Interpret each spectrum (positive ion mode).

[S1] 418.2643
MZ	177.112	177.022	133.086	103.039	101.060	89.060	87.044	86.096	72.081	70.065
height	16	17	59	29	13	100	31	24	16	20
ion	C8H17O4+	-	-	C4H7O3+	C5H9O2+	C4H9O2+	C4H7O2+	-	-	-
Annotation?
Composition C17H40NO10+; not identified further. (p = 0.99). Retention time: 140 s.

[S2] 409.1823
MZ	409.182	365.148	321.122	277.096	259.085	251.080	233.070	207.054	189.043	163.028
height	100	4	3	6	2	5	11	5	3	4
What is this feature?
Unassigned. Retention time: 144 s.

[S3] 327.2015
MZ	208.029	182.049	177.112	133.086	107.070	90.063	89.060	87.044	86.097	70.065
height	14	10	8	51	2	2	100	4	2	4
ion	-	-	C8H17O4+ (piece *CCOCCOCCOCCO)	-	-	-	C4H9O2+ (piece *CCOCCO)	C4H7O2+	-	-
Which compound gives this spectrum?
heptaethylene glycol, OCCOCCOCCOCCOCCOCCOCCO; C14H30O8, [M+H]+. No standard was run. (p = 0.96). Retention time: 144 s.
Possible structures for C14H30O8 [M+H]+ (probability): heptaethylene glycol, OCCOCCOCCOCCOCCOCCOCCO (0.96); not listed (0.04)

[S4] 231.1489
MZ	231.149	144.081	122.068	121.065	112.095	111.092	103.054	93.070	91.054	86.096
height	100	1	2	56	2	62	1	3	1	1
ion	C14H19N2O+ precursor	-	-	C8H9O+ (loss of C6H10N2)	-	C6H11N2+ (loss of C8H8O)	-	C7H9+ (loss of C7H10N2O)	-	-
Which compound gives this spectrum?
Composition C14H19N2O+; not identified further. (p = 0.99). Retention time: 147 s.

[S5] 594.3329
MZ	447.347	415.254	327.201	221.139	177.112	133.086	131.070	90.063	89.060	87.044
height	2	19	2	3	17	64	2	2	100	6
ion	-	C18H39O10+ (loss of C6H13NO5)	-	-	C8H17O4+	-	-	-	C4H9O2+	C4H7O2+
Best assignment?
C24H52NO15+; most likely C24H48O15 as [M+NH4]+. No structure assigned. (p = 0.99). Retention time: 149 s.
Possible structures for C24H48O15 [M+NH4]+ (probability): OCCOCCOCCOCCOCCOCCOCCOCCOCCOC1OC(CO)C(O)C(O)C1O (in silico) (0.21); not listed (0.79)

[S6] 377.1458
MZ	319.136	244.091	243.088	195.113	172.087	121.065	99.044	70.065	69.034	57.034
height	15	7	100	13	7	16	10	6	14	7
ion	-	-	C12H11N4O2+ (loss of C5H10O4)	-	C10H10N3+	-	C5H7O2+	-	C4H5O+	C3H5O+
Which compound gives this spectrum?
Level 3: C17H20N4O6 | [M+H]+ | Riboflavin or isomer | Cc1cc2nc3c(O)nc(=O)nc-3n(CC(O)C(O)C(O)CO)c2cc1C. Retention time: 149 s.

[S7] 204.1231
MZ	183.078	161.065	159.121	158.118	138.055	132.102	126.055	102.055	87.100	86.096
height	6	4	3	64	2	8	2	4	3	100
ion	-	-	-	C8H16NO2+ (loss of CH2O2)	-	C6H14NO2+ (loss of C3H4O2)	-	C4H8NO2+ (loss of C5H10O2)	-	C5H12N+ (loss of C4H6O4)
What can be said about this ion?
Composition C9H18NO4+; not identified further. (p = 1.00). Retention time: 150 s.

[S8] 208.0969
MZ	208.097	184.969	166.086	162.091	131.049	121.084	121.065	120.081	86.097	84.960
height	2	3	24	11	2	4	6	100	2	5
ion	C11H14NO3+ precursor	-	C9H12NO2+ (loss of C2H2O)	C10H12NO+ (loss of CH2O2)	C9H7O+ (loss of C2H7NO2)	-	-	C8H10N+ phenylalanine immonium	-	-
Identity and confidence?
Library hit: N-acetylphenylalanine; C11H13NO3; [M+H]+; c1ccccc1CC(NC(C)=O)C(=O)O. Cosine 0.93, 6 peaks. Retention time: 151 s.

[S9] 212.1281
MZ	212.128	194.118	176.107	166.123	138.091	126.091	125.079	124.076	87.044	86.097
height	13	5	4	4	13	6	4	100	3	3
ion	C11H18NO3+ precursor	C11H16NO2+ (loss of H2O)	-	C10H16NO+ (loss of CH2O2)	C8H12NO+ (loss of C3H6O2)	C7H12NO+ (loss of C4H6O2)	-	C7H10NO+ (loss of C4H8O2)	-	-
Annotation?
Composition C11H18NO3+; not identified further. (p = 1.00). Retention time: 153 s.

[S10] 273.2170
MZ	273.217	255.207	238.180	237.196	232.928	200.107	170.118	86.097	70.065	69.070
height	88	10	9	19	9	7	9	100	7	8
ion	C14H29N2O3+ precursor	C14H27N2O2+ (loss of H2O)	C14H24NO2+ (loss of H2O + NH3)	C14H25N2O+ (loss of 2 H2O)	-	-	C9H16NO2+ (loss of C5H13NO)	C5H12N+ (loss of C9H17NO3)	C4H8N+	C5H9+
Identity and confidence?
C14H29N2O3+; most likely C14H28N2O3 as [M+H]+. No structure assigned. (p = 0.96). Retention time: 153 s.
Possible structures for C14H28N2O3 [M+H]+ (probability): NCCCCCNC(=O)CCCCCCCC(=O)O (in silico) (0.20); not listed (0.80)

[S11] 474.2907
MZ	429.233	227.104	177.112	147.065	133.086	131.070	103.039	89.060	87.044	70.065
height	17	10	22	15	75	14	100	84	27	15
ion	C18H37O11+ (loss of C2H7N)	-	C8H17O4+	C6H11O4+	-	C6H11O3+	C4H7O3+	C4H9O2+	C4H7O2+	-
What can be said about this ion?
C20H44NO11+; most likely C20H40O11 as [M+NH4]+. No structure assigned. (p = 0.96). Retention time: 154 s.
Possible structures for C20H40O11 [M+NH4]+ (probability): CCOC(=O)COCCOCCOCCOCCOCCOCCOCCOCCO (in silico) (0.19); not listed (0.81)

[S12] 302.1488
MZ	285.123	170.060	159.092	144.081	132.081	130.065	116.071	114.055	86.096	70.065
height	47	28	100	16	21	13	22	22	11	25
ion	C16H17N2O3+ (loss of NH3)	C11H8NO+ (loss of C5H12N2O2)	C10H11N2+ (loss of C6H9NO3)	C10H10N+ (loss of C6H10N2O3)	C9H10N+ (loss of C7H10N2O3)	-	-	-	-	-
Identity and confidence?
[M+H]+ of C16H19N3O3. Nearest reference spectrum trp-pro, NC(Cc1c[nH]c2ccccc12)C(=O)N1CCCC1C(=O)O; the fit is partial, so an isomer is as likely. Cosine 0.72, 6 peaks. Retention time: 154 s.

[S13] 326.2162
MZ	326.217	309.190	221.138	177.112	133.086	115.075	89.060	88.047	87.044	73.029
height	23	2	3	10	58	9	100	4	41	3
ion	C14H32NO7+ precursor	-	-	C8H17O4+ (loss of C6H15NO3)	-	C6H11O2+	C4H9O2+	-	C4H7O2+	-
What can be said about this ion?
C14H32NO7+; most likely C14H28O7 as [M+NH4]+. No structure assigned. (p = 0.93). Retention time: 155 s.
Possible structures (probability): 21-Crown-7, C1COCCOCCOCCOCCOCCOCCO1 as [M+NH4]+ (0.45); C=COCCOCCOCCOCCOCCOCCO as [M+NH4]+ (0.12); 2-methyl-1,3,6,9,12,15,18-heptaoxacycloicosane, CC1OCCOCCOCCOCCOCCOCCO1 as [M+NH4]+ (0.07); NCCOCCOCCOCCOCCOCCOCCO as [M+H]+ (0.03); not listed (0.33)

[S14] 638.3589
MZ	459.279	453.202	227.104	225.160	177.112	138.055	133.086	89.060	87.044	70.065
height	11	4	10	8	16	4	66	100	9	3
ion	C20H43O11+ (loss of C6H13NO5)	-	-	-	C8H17O4+	-	-	C4H9O2+	C4H7O2+	-
Which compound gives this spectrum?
C26H56NO16+; most likely C26H52O16 as [M+NH4]+. No structure assigned. Likely class: Organooxygen compounds. (p = 0.95). Retention time: 155 s.
Possible structures for C26H52O16 [M+NH4]+ (probability): OCCOCCOCCOCCOCCOCCOCCOCCOCCOCCOC1OC(CO)C(O)C(O)C1O (in silico) (0.18); OCCOCCOCCOCCOCCOCCOCCOCCOCCOCCOCC1OC(O)C(O)C(O)C1O (0.04); not listed (0.78)

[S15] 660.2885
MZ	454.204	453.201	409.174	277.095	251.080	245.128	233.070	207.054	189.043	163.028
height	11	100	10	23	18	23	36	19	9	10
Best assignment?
Unassigned. Retention time: 156 s.

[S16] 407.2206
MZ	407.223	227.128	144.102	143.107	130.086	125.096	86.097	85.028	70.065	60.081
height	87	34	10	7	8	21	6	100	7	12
ion	C18H35N2O6S+ precursor	C12H19O4+ (loss of C6H16N2O2S)	C7H14NO2+	C8H15O2+	C6H12NO2+	C8H13O+	C5H12N+	C4H5O2+	C4H8N+	C3H10N+
What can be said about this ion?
C18H35N2O6S+; most likely C18H34N2O6S as [M+H]+. No structure assigned. (p = 0.90). Retention time: 158 s.
Possible structures for C18H34N2O6S [M+H]+ (probability): CCCCCC(CC(=O)OC(CC(=O)[O-])C[N+](C)(C)C)SCC(N)C(=O)O (in silico) (0.19); not listed (0.81)

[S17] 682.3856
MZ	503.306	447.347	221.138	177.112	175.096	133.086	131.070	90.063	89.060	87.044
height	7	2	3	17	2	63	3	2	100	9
ion	C22H47O12+ (loss of C6H13NO5)	-	-	C8H17O4+	-	-	-	-	C4H9O2+	C4H7O2+
Identity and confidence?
C28H60NO17+; most likely C28H56O17 as [M+NH4]+. No structure assigned. Likely class: Organooxygen compounds. (p = 0.94). Retention time: 160 s.
Possible structures for C28H56O17 [M+NH4]+ (probability): OCCOCCOCCOCCOCCOCCOCCOCCOCCOCCOCCOC1OC(CO)C(O)C(O)C1O (in silico) (0.16); not listed (0.84)

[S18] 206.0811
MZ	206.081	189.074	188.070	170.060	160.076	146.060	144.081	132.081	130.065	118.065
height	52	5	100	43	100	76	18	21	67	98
ion	C11H12NO3+ precursor	-	C11H10NO2+ (loss of H2O)	C11H8NO+ (loss of 2 H2O)	C10H10NO+ (loss of CH2O2)	C9H8NO+ (loss of C2H4O2)	C10H10N+ (loss of CH2O3)	C9H10N+ (piece *Cc1c[nH]c2ccccc12)	C9H8N+ indolylmethyl (quinolinium)	C8H8N+ (piece *c1c[nH]c2ccccc12)
Annotation?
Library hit: Indolelactic acid; C11H11NO3; [M+H]+; O=C(O)C(O)Cc1c[nH]c2ccccc12. Retention time: 161 s.

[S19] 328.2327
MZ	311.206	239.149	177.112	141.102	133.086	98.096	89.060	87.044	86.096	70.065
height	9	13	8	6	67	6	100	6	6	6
ion	C14H31O7+ (loss of NH3)	C10H23O6+ (loss of C4H11NO)	C8H17O4+ (loss of C6H17NO3)	-	-	-	C4H9O2+	C4H7O2+	-	-
Identity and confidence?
C14H34NO7+; most likely C14H30O7 as [M+NH4]+. No structure assigned. (p = 0.91). Retention time: 161 s.
Possible structures for C14H30O7 [M+NH4]+ (probability): CCOCCOCCOCCOCCOCCOCCO (0.48); CCC(O)COCCOCCOCCOCCOCCO (0.03); not listed (0.49)

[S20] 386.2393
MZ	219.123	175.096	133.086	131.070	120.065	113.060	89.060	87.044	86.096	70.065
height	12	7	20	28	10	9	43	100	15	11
ion	-	C8H15O4+	-	C6H11O3+	-	C6H9O2+	C4H9O2+	C4H7O2+	-	-
Best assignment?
C16H36NO9+; most likely C16H32O9 as [M+NH4]+. No structure assigned. (p = 0.94). Retention time: 161 s.

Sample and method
Organism or sample type: Homo sapiens
Acquired on: Q Exactive
Study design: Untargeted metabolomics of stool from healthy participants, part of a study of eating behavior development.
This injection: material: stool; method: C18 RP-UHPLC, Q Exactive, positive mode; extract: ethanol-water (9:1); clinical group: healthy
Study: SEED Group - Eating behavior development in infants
